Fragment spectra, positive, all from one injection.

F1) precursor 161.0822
161.0826:100[C8H9N4+ (precursor)] 120.0558:87[C6H6N3+ (C2H3N lost)] 93.0449:59[C5H5N2+ (C3H4N2 lost)] 121.0636:24[C6H7N3+•] 96.0445:22 119.0606:21[C7H7N2+ (CH2N2 lost)] 134.0715:18[C7H8N3+ (HCN lost)] 95.0605:16[C5H7N2+ (C3H2N2 lost)] 79.0294:12[C4H3N2+ (C4H6N2 lost)] 111.0555:9 92.0495:9[C6H6N+ (C2H3N3 lost)] 107.0606:5[C6H7N2+ (C2H2N2 lost)] 108.0556:5[C5H6N3+ (C3H3N lost)] 136.0509:4 105.0448:4[C6H5N2+ (C2H4N2 lost)] 105.0702:3
Which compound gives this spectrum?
The ion is C8H9N4+. Elutes at 3 s.

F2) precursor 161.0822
161.0824:100[C8H9N4+ (precursor)] 120.0558:100[C6H6N3+ (C2H3N lost)] 93.0449:57[C5H5N2+ (C3H4N2 lost)] 121.0635:28[C6H7N3+•] 96.0445:23 119.0606:20[C7H7N2+ (CH2N2 lost)] 95.0605:18[C5H7N2+ (C3H2N2 lost)] 134.0715:16[C7H8N3+ (HCN lost)] 79.0293:11[C4H3N2+ (C4H6N2 lost)] 92.0496:10[C6H6N+ (C2H3N3 lost)] 111.0555:9 108.0556:7[C5H6N3+ (C3H3N lost)] 107.0606:5[C6H7N2+ (C2H2N2 lost)] 80.0497:4[C5H6N+ (C3H3N3 lost)]
What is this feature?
The ion is C8H9N4+. Elutes at 24 s.

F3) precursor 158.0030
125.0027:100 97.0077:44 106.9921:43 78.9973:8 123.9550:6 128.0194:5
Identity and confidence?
No confident match or formula. Elutes at 33 s.

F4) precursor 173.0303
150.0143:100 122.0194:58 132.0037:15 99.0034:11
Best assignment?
Unassigned. Elutes at 34 s.

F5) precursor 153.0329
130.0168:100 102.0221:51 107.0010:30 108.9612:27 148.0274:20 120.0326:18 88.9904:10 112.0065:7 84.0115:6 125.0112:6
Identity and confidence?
Not annotated. Elutes at 36 s.

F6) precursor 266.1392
266.1391:100[C14H20NO4+ (precursor)] 177.1151:59 176.1073:22[C11H14NO+ (C3H6O3 lost)] 135.0680:8[C8H9NO+•] 188.1071:4[C12H14NO+ (C2H6O3 lost)] 206.1180:3[C12H16NO2+ (C2H4O2 lost)]
What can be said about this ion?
The ion is C14H20NO4+. Elutes at 41 s.

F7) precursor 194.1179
194.1174:100[C11H16NO2+ (precursor)] 135.0442:28[C8H7O2+ (C3H9N lost)] 108.9612:10 176.1063:3[C11H14NO+ (H2O lost)] 152.9511:3 136.0757:3[C8H10NO+ (C3H6O lost)] 179.0940:3 107.0492:2[C7H7O+ (C4H9NO lost)] 170.9618:2 107.9599:2 130.0168:2 176.0704:1 138.0663:1 134.0605:1[C8H8NO+ (C3H8O lost)] 124.0758:1[C7H10NO+ (C4H6O lost)] 150.0917:1[C9H12NO+ (C2H4O lost)]
Best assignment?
The ion is C11H16NO2+. Possibly formed in the source. Elutes at 41 s.

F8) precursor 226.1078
148.0758:100[C9H10NO+ (C2H6O3 lost)] 161.9298:48 143.9194:44 226.1073:41[C11H16NO4+ (precursor)] 176.0709:38[C10H10NO2+ (CH6O2 lost)] 208.0968:15[C11H14NO3+ (H2O lost)] 194.0814:14[C10H12NO3+ (CH4O lost)] 162.0075:13 190.0867:11[C11H12NO2+ (2 H2O lost)] 84.9600:9 134.0602:8[C8H8NO+ (C3H8O3 lost)] 194.0454:8 159.0655:7[C7H11O4+ (C4H5N lost)] 166.0855:5[C9H12NO2+ (C2H4O2 lost)] 102.8930:5 202.9565:4 184.9456:4
Identity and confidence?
The ion is C11H16NO4+. Elutes at 44 s.
Possible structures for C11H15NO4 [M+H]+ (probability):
- COC(=O)C1=CNC(=O)C2C1CC(O)C2C, p=0.09
- COC(=O)CCC(O)c1ccc(O)c(C)n1 (in silico), p=0.04
- other, p=0.87

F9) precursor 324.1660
146.0813:100[C6H12NO3+] 306.1554:88[C13H24NO7+ (H2O lost)] 130.0864:31[C6H12NO2+] 87.0444:19[C4H7O2+] 160.0972:18[C7H14NO3+] 84.0447:17[C4H6NO+] 85.0286:17[C4H5O2+] 98.0604:17[C5H8NO+] 128.0709:15[C6H10NO2+] 288.1448:13[C13H22NO6+ (2 H2O lost)] 101.0601:12[C5H9O2+] 99.0442:11[C5H7O2+] 172.0975:11[C8H14NO3+] 88.0758:11[C4H10NO+] 83.0494:11[C5H7O+] 116.0709:10[C5H10NO2+] 274.1282:10[C12H20NO6+ (CH6O2 lost)] 110.0600:10[C6H8NO+] 112.0759:9[C6H10NO+] 256.1187:9[C12H18NO5+ (CH8O3 lost)] 144.1019:8[C7H14NO2+] 139.0397:8[C7H7O3+] 102.0551:8[C4H8NO2+] 140.0717:8[C7H10NO2+] 127.0393:8[C6H7O3+] 95.0493:8[C6H7O+] 104.0707:7[C4H10NO2+] 111.0441:7[C6H7O2+] 100.0758:7[C5H10NO+] 109.0647:7[C7H9O+] 200.0923:7 137.0597:7[C8H9O2+] 279.0926:6 94.0650:6[C6H8N+] 266.0593:6 103.0393:6[C4H7O3+]
Best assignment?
The ion is C13H26NO8+. Elutes at 54 s.

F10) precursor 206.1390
104.1071:100[C5H14NO+] 206.1390:91[C9H20NO4+ (precursor)] 113.0598:82[C6H9O2+ (C3H11NO2 lost)] 116.1071:42[C6H14NO+ (C3H6O3 lost)] 88.0759:33[C4H10NO+] 86.0966:21[C5H12N+] 188.1284:20[C9H18NO3+ (H2O lost)] 85.0650:19[C5H9O+] 132.1021:16[C6H14NO2+ (C3H6O2 lost)] 144.1021:12[C7H14NO2+ (C2H6O2 lost)] 174.1130:11[C8H16NO3+ (CH4O lost)] 112.0757:11[C6H10NO+ (C3H10O3 lost)] 156.1023:10[C8H14NO2+ (CH6O2 lost)] 128.0706:9[C6H10NO2+ (C3H10O2 lost)] 102.0549:9[C4H8NO2+] 101.0599:9[C5H9O2+] 103.0389:8[C4H7O3+] 146.0812:7[C6H12NO3+ (C3H8O lost)] 99.0442:7[C5H7O2+] 98.0603:7[C5H8NO+] 124.0760:7[C7H10NO+ (C2H10O3 lost)] 116.0706:6[C5H10NO2+ (C4H10O2 lost)] 81.0337:6[C5H5O+] 97.0648:6[C6H9O+] 100.0760:5[C5H10NO+] 111.0805:4[C7H11O+ (C2H9NO3 lost)] 142.0866:4[C7H12NO2+ (C2H8O2 lost)]
What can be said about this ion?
The ion is C9H20NO4+. Elutes at 54 s.

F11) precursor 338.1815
160.0971:100[C7H14NO3+] 338.1831:51[C14H28NO8+ (precursor)] 118.0864:31[C5H12NO2+] 174.1129:24[C8H16NO3+] 320.1698:19[C14H26NO7+ (H2O lost)] 88.0759:19[C4H10NO+] 98.0602:18[C5H8NO+] 176.0921:17[C7H14NO4+] 142.0863:15[C7H12NO2+] 158.0817:10[C7H12NO3+] 85.0287:10[C4H5O2+] 126.0552:9[C6H8NO2+] 84.0446:9[C4H6NO+] 100.0758:8[C5H10NO+] 132.1020:6[C6H14NO2+] 112.0758:6[C6H10NO+] 101.0600:6[C5H9O2+] 110.0600:6[C6H8NO+] 130.0863:6[C6H12NO2+] 116.0707:5[C5H10NO2+] 114.0915:5[C6H12NO+] 83.0495:5[C5H7O+] 129.0550:5[C6H9O3+] 288.1447:4[C13H22NO6+ (CH6O2 lost)] 320.1225:4
Annotation?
The ion is C14H28NO8+. Elutes at 55 s.

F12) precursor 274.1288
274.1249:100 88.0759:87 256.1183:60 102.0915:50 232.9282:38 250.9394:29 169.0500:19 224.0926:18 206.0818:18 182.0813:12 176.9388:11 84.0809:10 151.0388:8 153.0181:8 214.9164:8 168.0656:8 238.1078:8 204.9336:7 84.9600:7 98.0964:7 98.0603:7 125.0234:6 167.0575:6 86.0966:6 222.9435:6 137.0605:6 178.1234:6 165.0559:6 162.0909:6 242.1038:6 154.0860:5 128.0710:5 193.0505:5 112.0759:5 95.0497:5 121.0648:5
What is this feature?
Not annotated. Elutes at 57 s.

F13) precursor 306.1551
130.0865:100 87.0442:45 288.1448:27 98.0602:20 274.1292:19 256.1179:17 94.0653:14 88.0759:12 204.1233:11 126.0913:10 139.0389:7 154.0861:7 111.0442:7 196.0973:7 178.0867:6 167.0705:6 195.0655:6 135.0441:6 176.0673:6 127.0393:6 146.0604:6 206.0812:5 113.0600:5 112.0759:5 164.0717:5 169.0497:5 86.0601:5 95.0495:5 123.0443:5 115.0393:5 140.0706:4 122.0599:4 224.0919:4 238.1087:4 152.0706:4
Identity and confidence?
No confident match or formula. Elutes at 59 s.

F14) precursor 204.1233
204.1229:100[C9H18NO4+ (precursor)] 95.0492:71[C6H7O+] 154.0864:61[C8H12NO2+ (CH6O2 lost)] 168.1021:51[C9H14NO2+ (2 H2O lost)] 88.0758:38[C4H10NO+] 97.0649:35[C6H9O+] 186.1127:31[C9H16NO3+ (H2O lost)] 128.0707:31[C6H10NO2+ (C3H8O2 lost)] 169.0862:29[C9H13O3+ (H2O + NH3 lost)] 110.0602:28[C6H8NO+ (C3H10O3 lost)] 115.0755:28[C6H11O2+ (C3H7NO2 lost)] 142.0865:26[C7H12NO2+ (C2H6O2 lost)] 111.0442:26[C6H7O2+ (C3H11NO2 lost)] 172.0970:22[C8H14NO3+ (CH4O lost)] 143.0705:20[C7H11O3+ (C2H7NO lost)] 89.0598:20[C4H9O2+] 136.0758:19[C8H10NO+ (CH8O3 lost)] 158.1176:18[C8H16NO2+ (CH2O2 lost)] 99.0442:17[C5H7O2+] 142.0502:17[C6H8NO3+ (C3H10O lost)] 155.0704:17[C8H11O3+ (CH7NO lost)] 83.0494:16[C5H7O+] 140.1072:16[C8H14NO+ (CH2O2 + H2O lost)] 100.0395:15[C4H6NO2+] 98.0603:13[C5H8NO+] 100.0757:13[C5H10NO+] 125.0599:13[C7H9O2+ (C2H9NO2 lost)] 126.0913:13[C7H12NO+ (C2H6O3 lost)] 87.0680:12 112.0760:12[C6H10NO+ (C3H8O3 lost)] 137.0596:12[C8H9O2+ (CH9NO2 lost)] 86.0602:12[C4H8NO+] 129.0911:11[C7H13O2+ (C2H5NO2 lost)] 82.0653:11[C5H8N+] 130.0863:11[C6H12NO2+ (C3H6O2 lost)] 101.0598:10[C5H9O2+]
What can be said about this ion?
The ion is C9H18NO4+. Elutes at 60 s.

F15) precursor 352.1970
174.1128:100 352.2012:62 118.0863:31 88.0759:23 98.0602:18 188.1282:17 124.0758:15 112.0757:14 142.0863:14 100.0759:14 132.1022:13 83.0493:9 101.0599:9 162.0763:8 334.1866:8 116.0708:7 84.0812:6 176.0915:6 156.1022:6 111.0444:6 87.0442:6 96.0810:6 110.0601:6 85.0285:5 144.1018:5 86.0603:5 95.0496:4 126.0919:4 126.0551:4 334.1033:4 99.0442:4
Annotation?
No confident match or formula. Elutes at 61 s.

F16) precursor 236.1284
236.1287:100[C13H18NO3+ (precursor)] 162.0915:13[C10H12NO+ (C3H6O2 lost)] 218.1177:5[C13H16NO2+ (H2O lost)] 176.1066:3[C11H14NO+ (C2H4O2 lost)] 105.0336:2[C7H5O+] 218.0822:2 176.0708:2[C10H10NO2+ (C3H8O lost)] 230.9573:2 187.0601:2 111.0442:2[C6H7O2+] 84.9598:1 218.1554:1 99.0444:1[C5H7O2+] 146.0816:1[C6H12NO3+ (C7H6 lost)] 190.0860:1[C11H12NO2+ (C2H6O lost)] 204.1025:1[C12H14NO2+ (CH4O lost)] 169.0497:1 219.1499:1 192.1015:1[C11H14NO2+ (C2H4O lost)] 204.1223:1 113.0600:1[C6H9O2+] 154.0861:1[C8H12NO2+ (C5H6O lost)] 190.1228:1[C12H16NO+ (CH2O2 lost)] 110.0601:1[C6H8NO+] 137.0596:1[C8H9O2+ (C5H9NO lost)] 204.0660:1 94.0651:1[C6H8N+] 177.0747:1 86.0601:1[C4H8NO+] 95.0496:1[C6H7O+] 83.0495:1[C5H7O+] 116.0709:1[C5H10NO2+] 140.0709:1[C7H10NO2+ (C6H8O lost)] 126.0556:1[C6H8NO2+] 85.0650:1[C5H9O+] 139.0755:1[C8H11O2+ (C5H7NO lost)]
Identity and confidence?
The ion is C13H18NO3+. Elutes at 66 s.

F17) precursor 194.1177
194.1179:100[C11H16NO2+ (precursor)] 135.0442:13[C8H7O2+ (C3H9N lost)] 124.0506:6 136.0759:6[C8H10NO+ (C3H6O lost)] 176.1058:5 176.0706:4 167.0567:3 148.0757:3[C9H10NO+ (C2H6O lost)] 124.0756:3[C7H10NO+ (C4H6O lost)] 108.9610:2 179.0942:2[C10H13NO2+•] 142.0611:2 134.0599:2[C8H8NO+ (C3H8O lost)] 176.0905:2 171.0261:1 148.1116:1[C10H14N+ (CH2O2 lost)] 162.0542:1 170.9597:1 150.0913:1[C9H12NO+ (C2H4O lost)] 170.9735:1 134.0964:1[C9H12N+ (C2H4O2 lost)] 151.0755:1[C9H11O2+ (C2H5N lost)] 166.0857:1[C9H12NO2+ (C2H4 lost)] 151.0979:1 123.0677:1 107.0491:1[C7H7O+ (C4H9NO lost)] 156.0770:1 179.0805:1 152.0706:1[C8H10NO2+ (C3H6 lost)] 166.0497:1 138.0662:1 108.0808:1[C7H10N+ (C4H6O2 lost)] 142.9778:1 149.0461:1 177.1028:1 82.0652:1[C5H8N+]
Identity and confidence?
The ion is C11H16NO2+. Possibly formed in the source. Elutes at 66 s.

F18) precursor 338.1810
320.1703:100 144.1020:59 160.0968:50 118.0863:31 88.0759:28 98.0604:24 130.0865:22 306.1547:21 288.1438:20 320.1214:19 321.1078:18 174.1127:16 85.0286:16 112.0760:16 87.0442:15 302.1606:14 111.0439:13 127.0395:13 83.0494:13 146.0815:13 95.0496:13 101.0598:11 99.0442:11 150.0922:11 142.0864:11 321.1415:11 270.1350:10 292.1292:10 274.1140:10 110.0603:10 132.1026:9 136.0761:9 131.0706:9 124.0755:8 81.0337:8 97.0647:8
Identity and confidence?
No confident match or formula. Elutes at 67 s.

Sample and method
Source given for the study: environmental samples
MS platform: Q Exactive
This injection: method: C18 reverse phase, Q Exactive, positive ESI; material: dissolved organic matter from seawater (PPL extract); setting: Station M; extract: solid phase extraction (PPL), methanol
Data set: Lab ETNP 2017 and 2018
Keywords: DOM, marine metabolomes
